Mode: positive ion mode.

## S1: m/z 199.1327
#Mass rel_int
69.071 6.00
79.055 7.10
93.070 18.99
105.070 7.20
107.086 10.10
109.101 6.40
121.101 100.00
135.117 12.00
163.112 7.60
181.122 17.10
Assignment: Composition C11H19O3+; not identified further. Confidence 1.00. Collision energy 27.5.
Peaks:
  69.071: C5H9+ loss of C6H10O3
  79.055: C6H7+ loss of C5H12O3
  93.070: C7H9+ loss of C4H10O3
  105.070: C8H9+ loss of C3H10O3
  107.086: C8H11+ loss of C3H8O3
  109.101: C8H13+ loss of C3H6O3
  121.101: C9H13+ loss of C2H6O3
  135.117: C10H15+ loss of CH2O2 + H2O
  163.112: C11H15O+ loss of 2 H2O
  181.122: C11H17O2+ loss of H2O

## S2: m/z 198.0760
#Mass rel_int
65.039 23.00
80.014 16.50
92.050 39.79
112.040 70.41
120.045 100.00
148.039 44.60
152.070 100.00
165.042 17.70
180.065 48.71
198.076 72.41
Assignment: C9H12NO4+; most likely C9H11NO4 as [M+H]+. No structure assigned. Confidence 0.84. Collision energy 27.5.
Peaks:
  65.039: C5H5+ loss of C4H7NO4
  80.014: C4H2NO+ loss of C5H10O3
  92.050: C6H6N+ loss of C3H6O4
  112.040: C5H6NO2+ loss of C4H6O2
  120.045: C7H6NO+ loss of C2H6O3
  148.039: C8H6NO2+ loss of CH6O2
  152.070: C8H10NO2+ loss of CH2O2
  165.042: C8H7NO3+•
  180.065: C9H10NO3+ loss of H2O
  198.076: C9H12NO4+ (precursor)

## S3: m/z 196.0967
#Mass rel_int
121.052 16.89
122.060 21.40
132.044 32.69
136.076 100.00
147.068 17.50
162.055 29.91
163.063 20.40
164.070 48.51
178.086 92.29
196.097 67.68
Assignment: Composition C10H14NO3+; not identified further. Confidence 1.00. Collision energy 27.5.
Peaks:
  121.052: C7H7NO+•
  122.060: C7H8NO+ loss of C3H6O2
  132.044: C8H6NO+ loss of C2H8O2
  136.076: C8H10NO+ loss of C2H4O2
  147.068: C9H9NO+•
  162.055: C9H8NO2+ loss of CH6O
  163.063: C9H9NO2+•
  164.070: C9H10NO2+ loss of CH4O
  178.086: C10H12NO2+ loss of H2O
  196.097: C10H14NO3+ (precursor)

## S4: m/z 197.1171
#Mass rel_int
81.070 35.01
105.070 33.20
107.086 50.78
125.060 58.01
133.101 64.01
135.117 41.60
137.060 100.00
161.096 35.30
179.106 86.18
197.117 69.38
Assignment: C11H17O3+; most likely C11H16O3 as [M+H]+. No structure assigned. Confidence 0.78. Collision energy 27.5.
Peaks:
  81.070: C6H9+ loss of C5H8O3
  105.070: C8H9+ loss of C3H8O3
  107.086: C8H11+ loss of C3H6O3
  125.060: C7H9O2+ loss of C4H8O
  133.101: C10H13+ loss of CH2O2 + H2O
  135.117: C10H15+ loss of CH2O3
  137.060: C8H9O2+ loss of C3H8O
  161.096: C11H13O+ loss of 2 H2O
  179.106: C11H15O2+ loss of H2O
  197.117: C11H17O3+ (precursor)

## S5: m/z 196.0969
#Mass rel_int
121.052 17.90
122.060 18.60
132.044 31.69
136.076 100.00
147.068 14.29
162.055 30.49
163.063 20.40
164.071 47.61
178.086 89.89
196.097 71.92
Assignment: Composition C10H14NO3+; not identified further. Confidence 1.00. Collision energy 27.5.
Peaks:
  121.052: C7H7NO+•
  122.060: C7H8NO+ loss of C3H6O2
  132.044: C8H6NO+ loss of C2H8O2
  136.076: C8H10NO+ loss of C2H4O2
  147.068: C9H9NO+•
  162.055: C9H8NO2+ loss of CH6O
  163.063: C9H9NO2+•
  164.071: C9H10NO2+ loss of CH4O
  178.086: C10H12NO2+ loss of H2O
  196.097: C10H14NO3+ (precursor)

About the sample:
Organism listed for the study: Clematis chinensis
MS platform: Q Exactive
Project: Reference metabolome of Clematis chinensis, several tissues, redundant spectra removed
